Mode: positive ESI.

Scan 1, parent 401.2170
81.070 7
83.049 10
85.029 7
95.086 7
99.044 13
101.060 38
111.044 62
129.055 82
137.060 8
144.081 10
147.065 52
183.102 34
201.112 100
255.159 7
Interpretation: Composition C20H33O8+; not identified further. Class: Carboxylic acids and derivatives. tR 7.4 min.
Annotated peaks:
- 81.070 = C6H9+
- 83.049 = C5H7O+
- 85.029 = C4H5O2+
- 95.086 = C7H11+
- 99.044 = C5H7O2+
- 101.060 = C5H9O2+
- 111.044 = C6H7O2+
- 129.055 = C6H9O3+
- 137.060 = C8H9O2+
- 147.065 = C6H11O4+
- 183.102 = C10H15O3+
- 201.112 = C10H17O4+
- 255.159 = C14H23O4+

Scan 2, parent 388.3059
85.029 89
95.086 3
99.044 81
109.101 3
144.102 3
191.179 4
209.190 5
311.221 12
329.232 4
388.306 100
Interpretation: Lipid: CAR 14:0;O (C21H41NO5, [M+H]+). tR 7.4 min.
Annotated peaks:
- 85.029 = C4H5O2+
- 99.044 = C5H7O2+
- 191.179 = C14H23+
- 209.190 = C14H25O+
- 311.221 = C18H31O4+
- 329.232 = C18H33O5+
- 388.306 = C21H42NO5+ precursor

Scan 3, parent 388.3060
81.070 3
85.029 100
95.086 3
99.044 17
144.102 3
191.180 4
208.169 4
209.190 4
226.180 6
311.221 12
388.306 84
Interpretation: Fragments are those of a acylcarnitine. Mass fits CAR 14:0;O, C21H41NO5, as [M+H]+. tR 7.5 min.
Annotated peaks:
- 85.029 = C4H5O2+
- 99.044 = C5H7O2+
- 209.190 = C14H25O+
- 226.180 = C13H24NO2+
- 311.221 = C18H31O4+
- 388.306 = C21H42NO5+ precursor

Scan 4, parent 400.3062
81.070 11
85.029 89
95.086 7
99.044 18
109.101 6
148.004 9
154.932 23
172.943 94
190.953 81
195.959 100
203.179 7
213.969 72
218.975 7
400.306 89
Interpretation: Lipid: CAR 15:1;O (C22H41NO5, [M+H]+). tR 7.7 min.
Annotated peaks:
- 81.070 = C6H9+
- 85.029 = C4H5O2+
- 95.086 = C7H11+
- 99.044 = C5H7O2+
- 109.101 = C8H13+
- 203.179 = C15H23+
- 400.306 = C22H42NO5+ precursor

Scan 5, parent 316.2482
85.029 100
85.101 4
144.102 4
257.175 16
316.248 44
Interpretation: Level 3: CAR 10:0 | C17H33NO4 | [M+H]+. tR 7.7 min.
Annotated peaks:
- 85.029 = C4H5O2+
- 257.175 = C14H25O4+
- 316.248 = C17H34NO4+ precursor

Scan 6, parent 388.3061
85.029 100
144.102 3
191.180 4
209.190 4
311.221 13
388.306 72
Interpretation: CAR 14:0;O, C21H41NO5, [M+H]+; acylcarnitine by its class-specific fragments. tR 7.8 min.
Annotated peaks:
- 85.029 = C4H5O2+
- 209.190 = C14H25O+
- 311.221 = C18H31O4+
- 388.306 = C21H42NO5+ precursor

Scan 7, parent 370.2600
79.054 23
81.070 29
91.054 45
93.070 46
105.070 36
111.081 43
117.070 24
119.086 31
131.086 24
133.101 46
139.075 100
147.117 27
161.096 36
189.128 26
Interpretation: Composition C20H36NO5+; not identified further. tR 7.8 min.
Annotated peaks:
- 79.054 = C6H7+
- 81.070 = C6H9+
- 91.054 = C7H7+
- 93.070 = C7H9+
- 105.070 = C8H9+
- 111.081 = C7H11O+
- 117.070 = C9H9+
- 119.086 = C9H11+
- 131.086 = C10H11+
- 133.101 = C10H13+
- 139.075 = C8H11O2+
- 147.117 = C11H15+
- 161.096 = C11H13O+
- 189.128 = C13H17O+

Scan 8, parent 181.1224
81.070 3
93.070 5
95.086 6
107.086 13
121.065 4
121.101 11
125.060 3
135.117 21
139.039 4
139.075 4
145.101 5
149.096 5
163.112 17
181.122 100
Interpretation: [M+H]+ of Dihydroactinidiolide (C11H16O2); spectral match. CC1(C)CCCC2(C)OC(=O)C=C12. Belongs to Organoheterocyclic compounds / Benzofurans. tR 7.9 min.
Annotated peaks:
- 81.070 = C6H9+
- 93.070 = C7H9+
- 95.086 = C7H11+
- 107.086 = C8H11+
- 121.065 = C8H9O+
- 121.101 = C9H13+
- 125.060 = C7H9O2+
- 135.117 = C10H15+
- 139.075 = C8H11O2+
- 145.101 = C11H13+
- 163.112 = C11H15O+
- 181.122 = C11H17O2+ precursor

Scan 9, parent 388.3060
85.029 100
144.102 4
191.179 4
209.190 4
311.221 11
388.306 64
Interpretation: Fragments are those of a acylcarnitine. Mass fits CAR 14:0;O, C21H41NO5, as [M+H]+. tR 7.9 min.
Annotated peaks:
- 85.029 = C4H5O2+
- 209.190 = C14H25O+
- 311.221 = C18H31O4+
- 388.306 = C21H42NO5+ precursor

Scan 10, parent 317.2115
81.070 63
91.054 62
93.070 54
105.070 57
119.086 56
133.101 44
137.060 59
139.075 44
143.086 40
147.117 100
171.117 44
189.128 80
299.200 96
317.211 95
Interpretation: Composition C20H29O3+; not identified further. tR 7.9 min.
Annotated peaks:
- 81.070 = C6H9+
- 91.054 = C7H7+
- 93.070 = C7H9+
- 105.070 = C8H9+
- 119.086 = C9H11+
- 133.101 = C10H13+
- 137.060 = C8H9O2+
- 139.075 = C8H11O2+
- 143.086 = C11H11+
- 147.117 = C11H15+
- 171.117 = C13H15+
- 189.128 = C13H17O+
- 299.200 = C20H27O2+
- 317.211 = C20H29O3+ precursor

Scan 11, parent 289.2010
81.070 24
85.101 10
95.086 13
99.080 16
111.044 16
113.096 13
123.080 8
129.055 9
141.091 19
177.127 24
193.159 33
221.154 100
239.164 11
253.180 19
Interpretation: C15H29O5+; most likely C15H28O5 as [M+H]+. No structure assigned. tR 7.9 min.
Annotated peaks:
- 81.070 = C6H9+
- 85.101 = C6H13+
- 95.086 = C7H11+
- 99.080 = C6H11O+
- 111.044 = C6H7O2+
- 113.096 = C7H13O+
- 123.080 = C8H11O+
- 129.055 = C6H9O3+
- 141.091 = C8H13O2+
- 177.127 = C12H17O+
- 193.159 = C13H21O+
- 221.154 = C14H21O2+
- 239.164 = C14H23O3+
- 253.180 = C15H25O3+

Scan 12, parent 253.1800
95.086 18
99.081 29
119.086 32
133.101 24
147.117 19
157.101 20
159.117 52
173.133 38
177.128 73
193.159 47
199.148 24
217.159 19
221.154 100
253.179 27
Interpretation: Composition C15H25O3+; not identified further. tR 7.9 min.
Annotated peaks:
- 95.086 = C7H11+
- 99.081 = C6H11O+
- 119.086 = C9H11+
- 133.101 = C10H13+
- 147.117 = C11H15+
- 157.101 = C12H13+
- 159.117 = C12H15+
- 173.133 = C13H17+
- 177.128 = C12H17O+
- 193.159 = C13H21O+
- 199.148 = C15H19+
- 217.159 = C15H21O+
- 221.154 = C14H21O2+
- 253.179 = C15H25O3+ precursor

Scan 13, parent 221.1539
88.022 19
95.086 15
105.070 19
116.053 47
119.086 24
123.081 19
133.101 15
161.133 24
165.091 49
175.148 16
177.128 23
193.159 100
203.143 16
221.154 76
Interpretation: Composition C14H21O2+; not identified further. tR 8.0 min.
Annotated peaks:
- 95.086 = C7H11+
- 105.070 = C8H9+
- 119.086 = C9H11+
- 123.081 = C8H11O+
- 133.101 = C10H13+
- 161.133 = C12H17+
- 165.091 = C10H13O2+
- 175.148 = C13H19+
- 177.128 = C12H17O+
- 193.159 = C13H21O+
- 203.143 = C14H19O+
- 221.154 = C14H21O2+ precursor

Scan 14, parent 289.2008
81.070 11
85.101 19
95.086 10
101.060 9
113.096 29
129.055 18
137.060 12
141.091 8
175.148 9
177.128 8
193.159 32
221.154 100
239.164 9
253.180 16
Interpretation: C15H29O5+; most likely C15H28O5 as [M+H]+. No structure assigned. tR 8.0 min.
Annotated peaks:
- 81.070 = C6H9+
- 85.101 = C6H13+
- 95.086 = C7H11+
- 101.060 = C5H9O2+
- 113.096 = C7H13O+
- 129.055 = C6H9O3+
- 137.060 = C8H9O2+
- 141.091 = C8H13O2+
- 175.148 = C13H19+
- 177.128 = C12H17O+
- 193.159 = C13H21O+
- 221.154 = C14H21O2+
- 239.164 = C14H23O3+
- 253.180 = C15H25O3+

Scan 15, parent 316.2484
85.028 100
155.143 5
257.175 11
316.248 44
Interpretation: acylcarnitine; CAR 10:0; C17H33NO4; [M+H]+. tR 8.0 min.
Annotated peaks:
- 85.028 = C4H5O2+
- 155.143 = C10H19O+
- 257.175 = C14H25O4+
- 316.248 = C17H34NO4+ precursor

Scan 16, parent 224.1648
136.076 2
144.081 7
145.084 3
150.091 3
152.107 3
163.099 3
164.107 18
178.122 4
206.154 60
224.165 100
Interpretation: C13H22NO2+; most likely C13H21NO2 as [M+H]+. No structure assigned. tR 8.0 min.
Annotated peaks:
- 144.081 = C10H10N+
- 150.091 = C9H12NO+
- 152.107 = C9H14NO+
- 164.107 = C10H14NO+
- 178.122 = C11H16NO+
- 206.154 = C13H20NO+
- 224.165 = C13H22NO2+ precursor

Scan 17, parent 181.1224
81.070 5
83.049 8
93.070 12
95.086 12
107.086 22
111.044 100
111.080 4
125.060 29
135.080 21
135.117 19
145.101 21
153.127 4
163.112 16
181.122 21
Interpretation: Composition C11H17O2+; not identified further. tR 8.1 min.
Annotated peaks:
- 81.070 = C6H9+
- 83.049 = C5H7O+
- 93.070 = C7H9+
- 95.086 = C7H11+
- 107.086 = C8H11+
- 111.044 = C6H7O2+
- 111.080 = C7H11O+
- 125.060 = C7H9O2+
- 135.080 = C9H11O+
- 135.117 = C10H15+
- 145.101 = C11H13+
- 153.127 = C10H17O+
- 163.112 = C11H15O+
- 181.122 = C11H17O2+ precursor

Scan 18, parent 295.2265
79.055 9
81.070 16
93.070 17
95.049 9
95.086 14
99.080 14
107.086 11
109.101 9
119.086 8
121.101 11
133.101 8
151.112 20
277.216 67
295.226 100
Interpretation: Composition C18H31O3+; not identified further. tR 8.1 min.
Annotated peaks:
- 79.055 = C6H7+
- 81.070 = C6H9+
- 93.070 = C7H9+
- 95.049 = C6H7O+
- 95.086 = C7H11+
- 99.080 = C6H11O+
- 107.086 = C8H11+
- 109.101 = C8H13+
- 119.086 = C9H11+
- 121.101 = C9H13+
- 133.101 = C10H13+
- 151.112 = C10H15O+
- 277.216 = C18H29O2+
- 295.226 = C18H31O3+ precursor

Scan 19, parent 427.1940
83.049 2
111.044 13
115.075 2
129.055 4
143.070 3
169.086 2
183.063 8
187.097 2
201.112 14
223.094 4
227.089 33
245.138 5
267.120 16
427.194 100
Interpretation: C19H32NaO9+; most likely C19H32O9 as [M+Na]+. No structure assigned. tR 8.1 min.
Annotated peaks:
- 83.049 = C5H7O+
- 111.044 = C6H7O2+
- 115.075 = C6H11O2+
- 129.055 = C6H9O3+
- 143.070 = C7H11O3+
- 169.086 = C9H13O3+
- 183.063 = C7H12NaO4+
- 187.097 = C9H15O4+
- 201.112 = C10H17O4+
- 223.094 = C10H16NaO4+
- 227.089 = C9H16NaO5+
- 245.138 = C12H21O5+
- 267.120 = C12H20NaO5+
- 427.194 = C19H32NaO9+ precursor

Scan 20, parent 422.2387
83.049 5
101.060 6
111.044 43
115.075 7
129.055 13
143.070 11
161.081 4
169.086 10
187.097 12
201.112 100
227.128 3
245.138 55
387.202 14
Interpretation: C19H36NO9+; most likely C19H32O9 as [M+NH4]+. No structure assigned. tR 8.1 min.
Annotated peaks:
- 83.049 = C5H7O+
- 101.060 = C5H9O2+
- 111.044 = C6H7O2+
- 115.075 = C6H11O2+
- 129.055 = C6H9O3+
- 143.070 = C7H11O3+
- 161.081 = C7H13O4+
- 169.086 = C9H13O3+
- 187.097 = C9H15O4+
- 201.112 = C10H17O4+
- 245.138 = C12H21O5+
- 387.202 = C19H31O8+

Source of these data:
Source given for the study: environmental samples
Instrument: Q Exactive
Run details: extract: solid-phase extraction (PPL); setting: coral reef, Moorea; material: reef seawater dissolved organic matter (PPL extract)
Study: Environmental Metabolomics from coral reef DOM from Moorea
